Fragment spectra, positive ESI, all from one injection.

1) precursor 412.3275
57.0340 9 C3H5O+
59.0496 100 C3H7O+
69.0704 5 C5H9+
87.0447 5 C4H7O2+
89.0602 6 C4H9O2+
95.0859 6 C7H11+
97.0649 6 C6H9O+
115.0754 9 C6H11O2+
117.0910 47 C6H13O2+
123.0802 7 C8H11O+
163.1117 6 C11H15O+
175.1334 23 C9H19O3+
233.1756 5
367.2694 19 C18H39O7+ (loss of C2H7N)
Call: C20H46NO7+; most likely C20H42O7 as [M+NH4]+. No structure assigned. Likely class: Organooxygen compounds. Confidence 0.93. Observed at 2.8 min.
Possible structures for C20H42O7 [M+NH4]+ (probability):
CCOC(C)COC(C)COC(C)COC(C)COC(C)COC(C)CO 0.24
CCOCC(C)OCC(C)OCC(C)OCC(C)OCC(C)OCC(C)O 0.20
none of these 0.56

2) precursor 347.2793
67.0546 37 C5H7+
69.0702 22 C5H9+
81.0701 77 C6H9+
83.0857 25 C6H11+
93.0699 21 C7H9+
95.0856 100 C7H11+
107.0856 25 C8H11+
109.1013 53 C8H13+
121.1012 34 C9H13+
123.1168 37 C9H15+
135.1169 24 C10H15+
261.2210 31 C18H29O+ (loss of CH10O4)
279.2316 99 C18H31O2+ (loss of CH8O3)
283.1687 31
Call: C19H39O5+; most likely C19H38O5 as [M+H]+. No structure assigned. Likely class: Fatty Acyls. Confidence 0.95. Observed at 3.5 min.
Possible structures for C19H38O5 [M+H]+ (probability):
methyl 9,10,18-trihydroxyoctadecanoate, COC(=O)CCCCCCCC(O)C(O)CCCCCCCCO 0.04
9,18-dihydroxy-10-methoxyoctadecanoic acid, COC(CCCCCCCCO)C(O)CCCCCCCC(=O)O 0.04
10,18-dihydroxy-9-methoxyoctadecanoic acid, COC(CCCCCCCC(=O)O)C(O)CCCCCCCCO 0.04
none of these 0.88

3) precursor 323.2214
81.0701 52 C6H9+
93.0701 53 C7H9+
95.0856 68 C7H11+
107.0857 42 C8H11+
119.0854 51 C9H11+
121.1012 60 C9H13+
145.1013 36 C11H13+
147.0809 36 C10H11O+
147.1173 38 C11H15+
206.0812 57
273.1844 62
291.1943 38
305.2099 100 C19H29O3+ (loss of H2O)
323.2222 69 precursor
Call: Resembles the [M+H-H2O]+ spectrum of FA 18:3;O2 (m/z 293.2111); the precursor differs by +CH2O. 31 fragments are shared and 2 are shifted. That gives C19H31O4+. The link is tentative. Observed at 3.3 min.

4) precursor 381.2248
69.0702 2 C5H9+
81.0699 4 C6H9+
95.0489 2 C6H7O+
97.0648 5 C6H9O+
99.0443 4 C5H7O2+
107.0859 3 C8H11+
119.0856 4 C9H11+
123.0804 4 C8H11O+
131.0856 2 C10H11+
135.0807 2 C9H11O+
147.0808 2 C10H11O+
363.1237 2
363.2167 4 C21H31O5+ (loss of H2O)
381.2260 100 precursor
Call: The ion is C21H33O6+. Another ion of the same compound would help confirm this. Confidence 0.94. Observed at 3.1 min.

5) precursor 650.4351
59.0499 12 C3H7O+
87.0441 20 C4H7O2+
89.0598 100 C4H9O2+
101.0601 4 C5H9O2+
103.0757 7 C5H11O2+
131.0707 8 C6H11O3+
133.0861 76 C6H13O3+
147.1020 9 C7H15O3+
177.1123 19 C8H17O4+
191.1294 2
359.7699 2
447.3497 4
Call: C29H64NO14+; most likely C29H60O14 as [M+NH4]+. No structure assigned. Likely class: Organooxygen compounds. Confidence 0.92. Observed at 2.5 min.

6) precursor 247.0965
115.0754 5 C6H11O2+
124.0870 38
171.0805 8 C12H11O+ (loss of C2H4O3)
186.0677 6
187.0391 12 C11H7O3+ (loss of C3H8O)
201.0911 71 C13H13O2+ (loss of CH2O2)
201.1271 5
202.0941 4
214.0622 5
229.0862 82 C14H13O3+ (loss of H2O)
229.1202 13
229.1596 3
230.0902 7
247.0965 100 precursor
Call: C14H15O4+; most likely C14H14O4 as [M+H]+. No structure assigned. Confidence 0.90. Observed at 3.3 min.

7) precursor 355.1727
69.0702 1
81.0701 2
95.0856 2
107.0855 1
109.1012 1
121.1011 1
141.0523 6 C5H10NaO3+
150.0777 4
223.0943 2
237.1099 47 C11H18NaO4+
238.1129 3
241.1048 29 C10H18NaO5+
242.1073 2
355.1732 100 precursor
Call: C16H28NaO7+; most likely C16H28O7 as [M+Na]+. No structure assigned. Confidence 0.96. Observed at 3.5 min.
Possible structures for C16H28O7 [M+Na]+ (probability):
COC(=O)C(OC(=O)C(OC(=O)C(O)C(C)C)C(C)C)C(C)C 0.09
CCCCC(O)C(=O)OC(=O)C(CCC)OC(=O)C(O)C(C)C 0.03
none of these 0.88

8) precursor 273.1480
171.0807 11 C12H11O+
173.0963 15 C12H13O+
185.0963 9 C13H13O+ (loss of C4H8O2)
211.1118 7 C15H15O+ (loss of C2H6O2)
213.0928 8
213.1275 32 C15H17O+ (loss of C2H4O2)
227.1071 40 C15H15O2+ (loss of C2H6O)
227.1419 12 C16H19O+ (loss of CH2O2)
229.1224 6 C15H17O2+ (loss of C2H4O)
237.1278 8 C17H17O+ (loss of 2 H2O)
245.1537 12 C16H21O2+ (loss of CO)
255.1380 100 C17H19O2+ (loss of H2O)
256.1413 7
273.1483 45 precursor
Call: The ion is C17H21O3+. Confidence 1.00. Observed at 3.4 min.

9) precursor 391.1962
55.0547 5 C4H7+
59.0496 10 C3H7O+
69.0338 100 C4H5O+
83.0493 39 C5H7O+
87.0442 22 C4H7O2+
101.0598 38 C5H9O2+
115.0754 4 C6H11O2+
119.0704 15 C5H11O3+
149.0235 9 C8H5O3+
155.0704 12 C8H11O3+
169.0861 9 C9H13O3+
173.0810 4 C8H13O4+
187.0966 5 C9H15O4+
205.1073 5 C9H17O5+
Call: C18H31O9+; most likely C18H30O9 as [M+H]+. No structure assigned. Likely class: Carboxylic acids and derivatives. Confidence 0.97. Observed at 3.3 min.

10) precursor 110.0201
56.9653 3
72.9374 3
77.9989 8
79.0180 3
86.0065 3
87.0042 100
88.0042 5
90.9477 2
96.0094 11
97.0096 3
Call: No confident match or formula. Observed at 3.3 min.

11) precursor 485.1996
59.0495 4 C3H7O+
87.0442 4 C4H7O2+
101.0598 8 C5H9O2+
102.0915 15
184.1699 4
195.0630 9 C8H12NaO4+
209.0788 10 C9H14NaO4+
213.0733 11 C8H14NaO5+
281.0998 4 C12H18NaO6+
295.1151 28 C13H20NaO6+
299.1095 27 C12H20NaO7+
381.1520 12 C17H26NaO8+
385.1471 14 C16H26NaO9+
485.1993 100 precursor
Call: C21H34NaO11+; most likely C21H34O11 as [M+Na]+. No structure assigned. Likely class: Carboxylic acids and derivatives. Confidence 0.95. Observed at 3.3 min.
Possible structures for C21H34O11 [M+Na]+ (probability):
COC(=O)CC(C)OC(=O)CC(C)OC(=O)CC(C)OC(=O)CC(C)OC(=O)CC(C)O (in silico) 0.23
none of these 0.77

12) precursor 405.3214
57.0704 45 C4H9+
67.0546 32 C5H7+
69.0702 21 C5H9+
81.0701 57 C6H9+
93.0699 32 C7H9+
95.0856 51 C7H11+
107.0856 25 C8H11+
109.1013 28 C8H13+
121.1013 42 C9H13+
127.1118 22 C8H15O+
135.1169 27 C10H15+
139.1118 19 C9H15O+
333.2788 100 C22H37O2+ (loss of H8O4)
351.2899 75 C22H39O3+ (loss of 3 H2O)
Call: C22H45O6+; most likely C22H44O6 as [M+H]+. No structure assigned. Likely class: Fatty Acyls. Confidence 0.98. Observed at 3.4 min.
Possible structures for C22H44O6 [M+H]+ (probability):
CCCCCCCC(O)C(O)CCC(O)C(O)CCCCCCCCC(=O)O (in silico) 0.07
3,5,10,14,15-pentahydroxy-12,16-dimethylicosan-2-one, CCCCC(C)C(O)C(O)CC(C)CC(O)CCCCC(O)CC(O)C(C)=O 0.07
9,10,12,13-tetrahydroxydocosanoic acid, CCCCCCCCCC(O)C(O)CC(O)C(O)CCCCCCCC(=O)O 0.07
none of these 0.79

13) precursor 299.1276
67.0547 8 C5H7+
81.0700 14 C6H9+
93.0701 7 C7H9+
95.0857 15 C7H11+
109.1014 9 C8H13+
119.0857 8 C9H11+
121.1012 11 C9H13+
213.0914 9 C14H13O2+ (loss of C4H6O2)
229.0871 12 C14H13O3+ (loss of C4H6O)
253.1226 8 C17H17O2+ (loss of CH2O2)
257.0808 21 C15H13O4+ (loss of C3H6)
281.0593 9
281.1517 10
299.1274 100 precursor
Call: The ion is C18H19O4+. May be an in-source fragment. Confidence 0.95. Observed at 3.5 min.

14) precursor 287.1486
55.0547 17 C4H7+
67.0547 6 C5H7+
69.0339 70 C4H5O+
81.0700 11 C6H9+
83.0494 100 C5H7O+
87.0442 9 C4H7O2+
95.0858 7 C7H11+
101.0599 52 C5H9O2+
109.1015 6 C8H13+
123.1169 6 C9H15+
175.0155 6
235.1698 7
251.2011 6
269.1193 6
Call: The ion is C14H23O6+. Confidence 0.99. Observed at 3.2 min.

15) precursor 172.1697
57.0703 5 C4H9+
69.0340 3 C4H5O+
72.0448 2 C3H6NO+
88.1122 4 C5H14N+ (loss of C5H8O)
89.0710 3
100.1121 6 C6H14N+ (loss of C4H8O)
102.0915 32 C5H12NO+ (loss of C5H10)
122.0193 9
130.9666 3
132.0036 4
148.9774 5
149.9406 5
150.0144 17
172.1698 100 precursor
Call: C10H22NO+; most likely C10H21NO as [M+H]+. No structure assigned. Confidence 0.99. Observed at 3.3 min.

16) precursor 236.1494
55.0548 27 C4H7+
59.0496 36 C3H7O+
69.0338 4 C4H5O+
73.0651 15 C4H9O+
83.0493 15 C5H7O+
87.0442 53 C4H7O2+
101.0598 70 C5H9O2+
105.0547 12 C4H9O3+
115.0755 100 C6H11O2+
116.0788 3
119.0704 71 C5H11O3+
133.0860 16 C6H13O3+
187.0964 3
219.1230 4
Call: The ion is C10H22NO5+. Confidence 1.00. Observed at 2.4 min.

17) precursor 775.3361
209.0786 18 C9H14NaO4+
213.0731 10 C8H14NaO5+
295.1145 18 C13H20NaO6+
299.1114 8
399.1631 100
400.1675 8
Call: C34H56NaO18+; most likely C17H28O9 as [2M+Na]+. No structure assigned. Likely class: Carboxylic acids and derivatives. Another ion of the same compound would help confirm this. Confidence 0.91. Observed at 3.1 min.

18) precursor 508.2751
59.0497 21 C3H7O+
69.0339 85 C4H5O+
87.0442 87 C4H7O2+
101.0599 100 C5H9O2+
118.0863 90
119.0705 20 C5H11O3+
119.0853 8 C9H11+
155.0710 40 C8H11O3+
173.0811 33 C8H13O4+
187.0972 57 C9H15O4+
205.1075 21 C9H17O5+
273.1320 9 C13H21O6+
291.1430 9 C13H23O7+
492.4039 24
Call: The ion is C23H42NO11+. Likely class: Carboxylic acids and derivatives. Confidence 0.97. Observed at 3.3 min.

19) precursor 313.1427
171.0805 18 C12H11O+
199.0755 8 C13H11O2+
254.1300 3
267.1377 5 C18H19O2+ (loss of CH2O2)
269.1535 100 C18H21O2+ (loss of CO2)
270.1569 10
271.0964 12 C16H15O4+ (loss of C3H6)
285.1489 3
313.1433 22 precursor
Call: C19H21O4+; most likely C19H20O4 as [M+H]+. No structure assigned. Confidence 0.75. Observed at 3.0 min.
Possible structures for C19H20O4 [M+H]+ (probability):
CC1COc2c1c(=O)oc(=O)c1c3c(ccc21)C(C)(C)CCC3 0.45
none of these 0.55

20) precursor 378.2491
69.0338 100 C4H5O+
70.0371 14
81.0699 23 C6H9+
83.0493 21 C5H7O+
87.0442 25 C4H7O2+
95.0854 28 C7H11+
101.0598 41 C5H9O2+
107.0857 15 C8H11+
109.1014 23 C8H13+
115.0756 40 C6H11O2+
119.0702 18 C5H11O3+
121.1012 18 C9H13+
133.1015 15 C10H13+
378.2440 17
Call: C18H36NO7+; most likely C18H32O7 as [M+NH4]+. No structure assigned. Confidence 0.95. Observed at 3.5 min.

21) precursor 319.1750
55.0548 30 C4H7+
59.0496 31 C3H7O+
69.0339 38 C4H5O+
73.0651 12 C4H9O+
83.0493 79 C5H7O+
87.0442 26 C4H7O2+
101.0598 100 C5H9O2+
105.0547 6 C4H9O3+
115.0755 82 C6H11O2+
119.0704 24 C5H11O3+
133.0860 9 C6H13O3+
169.0861 5 C9H13O3+
187.0965 3
201.1119 3
Call: C15H27O7+; most likely C15H26O7 as [M+H]+. No structure assigned. Confidence 0.99. Observed at 3.2 min.

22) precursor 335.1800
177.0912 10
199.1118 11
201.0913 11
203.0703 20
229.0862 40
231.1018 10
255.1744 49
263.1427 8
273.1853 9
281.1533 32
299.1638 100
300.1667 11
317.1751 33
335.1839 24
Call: Not annotated. Observed at 3.4 min.

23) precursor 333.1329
55.0548 40 C4H7+
74.0967 15
81.0700 14 C6H9+
83.0857 64 C6H11+
95.0858 11 C7H11+
215.0703 13 C13H11O3+
241.0860 14 C15H13O3+ (loss of C3H8O3)
242.0934 14 C15H14O3+•
243.0649 45 C14H11O4+ (loss of C4H10O2)
258.0886 84 C15H14O4+•
273.1121 98 C16H17O4+ (loss of C2H4O2)
301.1065 100 C17H17O5+ (loss of CH4O)
302.1115 14
315.1970 18
Call: C18H21O6+; most likely C18H20O6 as [M+H]+. No structure assigned. Confidence 0.97. Observed at 2.9 min.

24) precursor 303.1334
92.0495 3 C6H6N+
93.0574 3 C6H7N+•
95.0492 4 C6H7O+
109.0648 6 C7H9O+
122.0363 11 C7H6O2+•
124.0758 8 C7H10NO+
125.0598 9 C7H9O2+
138.0550 2 C7H8NO2+
150.0551 14 C8H8NO2+
151.0630 14 C8H9NO2+•
152.0707 12 C8H10NO2+
166.0864 4 C9H12NO2+
288.1102 3 C15H16N2O4+•
303.1334 100 precursor
Call: The ion is C16H19N2O4+. Confidence 0.99. Observed at 3.3 min.

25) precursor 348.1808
81.0702 9 C6H9+
95.0860 10 C7H11+
121.1013 9 C9H13+
245.1174 7 C15H17O3+
251.1433 69 C18H19O+ (loss of CH7NO4)
267.1371 14 C18H19O2+ (loss of CH7NO3)
277.1219 49 C19H17O2+ (loss of H9NO3)
285.1517 10
295.1323 79 C19H19O3+ (loss of 2 H2O + NH3)
296.1365 11
313.1432 100 C19H21O4+ (loss of H2O + NH3)
314.1464 9
329.1729 7
331.0972 8
Call: C19H26NO5+; most likely C19H22O5 as [M+NH4]+. No structure assigned. Confidence 0.93. Observed at 3.2 min.
Possible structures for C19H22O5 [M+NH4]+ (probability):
Gibberellin A4&A7, C=C1CC23CC1CCC2C12C=CC(O)C(C)(C(=O)O1)C2C3C(=O)O 0.08
CC1COC2(O)c3ccc4c(c3C(=O)OC(=O)C12)CCCC4(C)C 0.06
3-(6-methoxynaphthalen-2-yl)-2,2-dimethylhexanedioic acid, COc1ccc2cc(C(CCC(=O)O)C(C)(C)C(=O)O)ccc2c1 0.04
CC12CCC3=C(COC3=O)C1CC(O)c1c2ccc(CCO)c1O 0.03
none of these 0.79

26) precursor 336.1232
132.0448 10 C8H6NO+
137.0599 13 C8H9O2+
190.0865 34 C11H12NO2+
233.0830 9
261.0786 43 C17H11NO2+•
262.0859 14 C17H12NO2+ (loss of C3H6O2)
273.0784 39 C18H11NO2+•
276.1016 100 C18H14NO2+ (loss of C2H4O2)
277.1072 12
289.0725 9
290.0821 9 C18H12NO3+ (loss of C2H6O)
304.0961 53 C19H14NO3+ (loss of CH4O)
308.1284 14 C19H18NO3+ (loss of CO)
336.1243 34 precursor
Call: The ion is C20H18NO4+. Confidence 0.96. Observed at 2.8 min.

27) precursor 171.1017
55.0184 6 C3H3O+
55.0548 46 C4H7+
69.0703 27 C5H9+
72.0447 4
83.0857 100 C6H11+ (loss of C3H4O3)
84.0890 3
88.9527 5
89.0710 5
93.0700 8 C7H9+ (loss of C2H6O3)
95.0857 4 C7H11+ (loss of C2H4O3)
97.0649 3 C6H9O+ (loss of C3H6O2)
100.1122 3
111.0806 20 C7H11O+ (loss of C2H4O2)
148.9773 6
Call: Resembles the [M+H-H2O]+ spectrum of Suberic acid (O=C(O)CCCCCCC(=O)O, m/z 157.0859); the precursor differs by +CH2. (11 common, 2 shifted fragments) Ion formula C9H15O3+. Suggests one more CH2 (methylated form or homolog). The scaffold is a hypothesis. Observed at 2.6 min.

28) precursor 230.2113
55.0547 22 C4H7+
57.0704 24 C4H9+
69.0702 55 C5H9+
81.0701 34 C6H9+
83.0857 47 C6H11+
95.0856 49 C7H11+
97.1013 55 C7H13+
107.0856 23 C8H11+
121.1012 44 C9H13+
125.0963 23 C8H13O+
135.1169 31 C10H15+ (loss of C3H13NO2)
177.1640 100 C13H21+ (loss of 2 H2O + NH3)
195.1746 46 C13H23O+ (loss of H2O + NH3)
212.2010 25 C13H26NO+ (loss of H2O)
Call: The ion is C13H28NO2+. Likely class: Fatty Acyls. Confidence 0.99. Observed at 3.1 min.

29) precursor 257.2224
69.0703 37 C5H9+
81.0701 32 C6H9+
93.0702 18 C7H9+
95.0855 32 C7H11+
97.1011 20 C7H13+
115.0754 24 C6H11O2+
119.0858 17 C9H11+
121.1012 17 C9H13+
133.1013 19 C10H13+
135.1167 19 C10H15+
239.0338 25
239.0710 22
240.1031 18
240.1959 100 C14H26NO2+ (loss of NH3)
Call: The ion is C14H29N2O2+. Confidence 0.92. Observed at 2.9 min.
Possible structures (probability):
tetradecanediamide, NC(=O)CCCCCCCCCCCCC(N)=O as [M+H]+ 0.47
13-cyanotridecanoic acid, N#CCCCCCCCCCCCCC(=O)O as [M+NH4]+ 0.11
none of these 0.42

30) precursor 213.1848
57.0703 30 C4H9+
67.0546 40 C5H7+
69.0702 100 C5H9+
81.0701 63 C6H9+
83.0856 39 C6H11+
93.0699 43 C7H9+
95.0856 48 C7H11+
97.0649 40 C6H9O+
97.1012 34 C7H13+
107.0856 48 C8H11+
121.1012 45
135.1169 96 C10H15+ (loss of C3H10O2)
153.1277 27 C10H17O+ (loss of C3H8O)
177.1638 36 C13H21+ (loss of 2 H2O)
Call: The ion is C13H25O2+. Confidence 1.00. Observed at 3.5 min.
Possible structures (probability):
13-Hydroxytridecanoic acid, O=C(O)CCCCCCCCCCCCO as [M+H-H2O]+ 0.04
delta-Tridecalactone, CCCCCCCCC1CCCC(=O)O1 as [M+H]+ 0.04
8-hydroxytridecanoic acid, CCCCCC(O)CCCCCCC(=O)O as [M+H-H2O]+ 0.03
none of these 0.89

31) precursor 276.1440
69.0339 100 C4H5O+
70.0372 2
87.0442 8 C4H7O2+
155.0704 31 C8H11O3+
173.0811 7 C8H13O4+
241.1071 3
259.1172 13 C12H19O6+ (loss of NH3)
276.1422 4 precursor
Call: The ion is C12H22NO6+. Confidence 1.00. Observed at 2.9 min.

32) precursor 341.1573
81.0702 1
95.0856 1
127.0367 4 C4H8NaO3+
223.0935 1
227.0893 28 C9H16NaO5+
228.0923 1
237.1099 46 C11H18NaO4+
238.1132 3
241.1048 1
341.1576 100 precursor
Call: The ion is C15H26NaO7+. Confidence 0.95. Observed at 3.2 min.

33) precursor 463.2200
59.0496 30 C3H7O+
69.0339 100 C4H5O+
87.0442 32 C4H7O2+
101.0598 72 C5H9O2+
119.0704 15 C5H11O3+
133.0650 12 C9H9O+
155.0704 23 C8H11O3+
173.0809 6 C8H13O4+
187.0967 22 C9H15O4+
205.1073 2
273.1328 2
447.3447 2
Call: The ion is C21H35O11+. Likely class: Carboxylic acids and derivatives. Confidence 0.99. Observed at 3.4 min.

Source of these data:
Source given for the study: environmental samples
MS platform: Q Exactive
Study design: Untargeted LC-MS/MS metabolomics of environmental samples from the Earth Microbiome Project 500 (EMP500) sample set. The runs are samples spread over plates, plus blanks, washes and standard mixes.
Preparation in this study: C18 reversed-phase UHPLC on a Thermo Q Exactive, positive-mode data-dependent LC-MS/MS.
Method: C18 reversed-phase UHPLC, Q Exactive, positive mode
Project: EMP 500 Metabolomics
